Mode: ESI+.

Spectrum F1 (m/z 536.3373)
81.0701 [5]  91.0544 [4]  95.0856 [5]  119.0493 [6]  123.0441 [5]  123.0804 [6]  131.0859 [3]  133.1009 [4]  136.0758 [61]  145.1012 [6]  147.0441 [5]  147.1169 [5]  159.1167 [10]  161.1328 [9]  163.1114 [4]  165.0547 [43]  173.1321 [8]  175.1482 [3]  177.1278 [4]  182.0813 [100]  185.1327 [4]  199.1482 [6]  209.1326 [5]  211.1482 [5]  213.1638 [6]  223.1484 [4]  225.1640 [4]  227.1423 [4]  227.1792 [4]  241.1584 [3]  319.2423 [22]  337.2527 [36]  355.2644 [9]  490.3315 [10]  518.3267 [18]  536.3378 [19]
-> Ion formula C33H46NO5+; adduct and structure open. Class: Steroids and steroid derivatives. Confidence 1.00. RT = 3.7 min.
Peaks: 81.0701: C6H9+; 95.0856: C7H11+; 119.0493: C8H7O+; 123.0441: C7H7O2+; 123.0804: C8H11O+; 133.1009: C10H13+; 136.0758: C8H10NO+; 145.1012: C11H13+; 147.0441: C9H7O2+; 147.1169: C11H15+; 159.1167: C12H15+; 161.1328: C12H17+; 163.1114: C11H15O+; 165.0547: C9H9O3+; 173.1321: C13H17+; 177.1278: C12H17O+; 182.0813: C9H12NO3+; 185.1327: C14H17+; 199.1482: C15H19+; 209.1326: C16H17+; 211.1482: C16H19+; 213.1638: C16H21+; 223.1484: C17H19+; 319.2423: C24H31+; 337.2527: C24H33O+; 355.2644: C24H35O2+; 490.3315: C32H44NO3+ loss of CH2O2; 518.3267: C33H44NO4+ loss of H2O; 536.3378: C33H46NO5+ (precursor)

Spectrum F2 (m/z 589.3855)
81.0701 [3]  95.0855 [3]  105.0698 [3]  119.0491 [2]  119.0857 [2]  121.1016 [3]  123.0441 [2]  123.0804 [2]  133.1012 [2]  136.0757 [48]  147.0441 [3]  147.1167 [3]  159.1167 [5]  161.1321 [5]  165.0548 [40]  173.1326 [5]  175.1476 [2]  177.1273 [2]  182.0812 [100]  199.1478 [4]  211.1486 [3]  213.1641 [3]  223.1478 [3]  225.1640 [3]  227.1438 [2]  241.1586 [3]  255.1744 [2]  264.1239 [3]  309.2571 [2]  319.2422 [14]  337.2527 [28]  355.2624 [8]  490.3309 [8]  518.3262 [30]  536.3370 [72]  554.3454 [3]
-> Ion C33H53N2O7+, likely [M+NH4]+ of C33H49NO7; structure open. Class: Steroids and steroid derivatives. Confidence 0.98. RT = 3.7 min.
Peaks: 136.0757: C8H10NO+; 159.1167: C12H15+; 161.1321: C12H17+; 165.0548: C9H9O3+; 173.1326: C13H17+; 182.0812: C9H12NO3+; 199.1478: C15H19+; 319.2422: C24H31+; 337.2527: C24H33O+; 355.2624: C24H35O2+; 490.3309: C32H44NO3+ loss of CH9NO4; 518.3262: C33H44NO4+ loss of H9NO3; 536.3370: C33H46NO5+ loss of 2 H2O + NH3
Structure candidates for C33H49NO7 [M+NH4]+, most likely first: Tyr-aMCA, CC(CCC(=O)NC(Cc1ccc(O)cc1)C(=O)O)C1CCC2C3C(O)C(O)C4CC(O)CCC4(C)C3CCC12C (in silico) (0.13); not listed (0.87)

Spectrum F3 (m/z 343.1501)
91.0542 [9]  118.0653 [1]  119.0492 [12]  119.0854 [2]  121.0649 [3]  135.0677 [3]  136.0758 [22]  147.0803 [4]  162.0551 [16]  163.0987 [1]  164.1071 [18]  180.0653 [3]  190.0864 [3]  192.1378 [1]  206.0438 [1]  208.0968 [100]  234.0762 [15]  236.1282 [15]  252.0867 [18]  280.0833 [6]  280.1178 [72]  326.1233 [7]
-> Level 3: related to the [M+NH4]+ ion of 3-hydroxybutyroyl tyrosine, CC(O)CC(=O)NC(Cc1ccc(O)cc1)C(=O)O, with +C2H2O2 (+58.0055 Da). Likely C15H19NO7, observed as [M+NH4]+. Treat the relationship as a lead only. RT = 3.7 min.
Peaks: 91.0542: C7H7+; 118.0653: C8H8N+; 119.0492: C8H7O+; 119.0854: C9H11+; 121.0649: C8H9O+; 136.0758: C8H10NO+; 147.0803: C10H11O+; 162.0551: C9H8NO2+; 164.1071: C10H14NO+; 180.0653: C9H10NO3+; 208.0968: C11H14NO3+; 252.0867: C12H14NO5+ loss of C3H9NO2; 326.1233: C15H20NO7+ loss of NH3

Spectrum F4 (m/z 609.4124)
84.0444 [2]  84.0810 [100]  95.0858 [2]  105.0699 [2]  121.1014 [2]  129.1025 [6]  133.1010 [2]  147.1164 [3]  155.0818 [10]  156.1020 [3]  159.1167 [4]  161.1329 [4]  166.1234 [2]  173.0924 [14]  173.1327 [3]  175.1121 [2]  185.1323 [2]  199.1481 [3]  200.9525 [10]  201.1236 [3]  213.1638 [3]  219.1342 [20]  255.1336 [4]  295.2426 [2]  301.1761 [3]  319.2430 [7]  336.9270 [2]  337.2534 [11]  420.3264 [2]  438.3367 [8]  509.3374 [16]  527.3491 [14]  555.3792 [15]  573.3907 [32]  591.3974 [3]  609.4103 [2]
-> Ion C33H57N2O8+, likely [M+H]+ of C33H56N2O8; structure open. Class: Steroids and steroid derivatives. Confidence 0.97. RT = 3.8 min.
Peaks: 84.0810: C5H10N+; 129.1025: C6H13N2O+; 155.0818: C7H11N2O2+; 159.1167: C12H15+; 173.0924: C7H13N2O3+; 219.1342: C9H19N2O4+; 319.2430: C24H31+; 509.3374: C31H45N2O4+; 527.3491: C31H47N2O5+ loss of C2H10O3; 555.3792: C33H51N2O5+ loss of 3 H2O; 573.3907: C33H53N2O6+ loss of 2 H2O; 609.4103: C33H57N2O8+ (precursor)

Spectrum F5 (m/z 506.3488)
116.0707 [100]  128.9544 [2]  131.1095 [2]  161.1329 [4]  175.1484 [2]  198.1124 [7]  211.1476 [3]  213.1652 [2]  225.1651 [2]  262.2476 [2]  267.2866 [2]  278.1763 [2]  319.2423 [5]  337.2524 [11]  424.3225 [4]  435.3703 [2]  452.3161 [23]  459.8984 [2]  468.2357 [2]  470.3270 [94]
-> Level 2: Pro-gMCA | C29H47NO6 | [M+H]+ | CC(CCC(=O)N1CCCC1C(=O)O)C1CCC2C3C(O)C(O)C4CC(O)CCC4(C)C3CCC12C. RT = 3.8 min.
Peaks: 116.0707: C5H10NO2+; 161.1329: C12H17+; 175.1484: C13H19+; 198.1124: C10H16NO3+; 211.1476: C16H19+; 424.3225: C28H42NO2+ loss of CH6O4; 452.3161: C29H42NO3+ loss of 3 H2O; 470.3270: C29H44NO4+ loss of 2 H2O

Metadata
MS platform: Q Exactive
Sample metadata: material: synthetic conjugated bile acid mixture (bile acids CA, CDCA, DCA, HDCA, UDCA, aMCA, bMCA, gMCA with amino acids); method: Q Exactive, positive mode LC-MS/MS; run type: standard
Study: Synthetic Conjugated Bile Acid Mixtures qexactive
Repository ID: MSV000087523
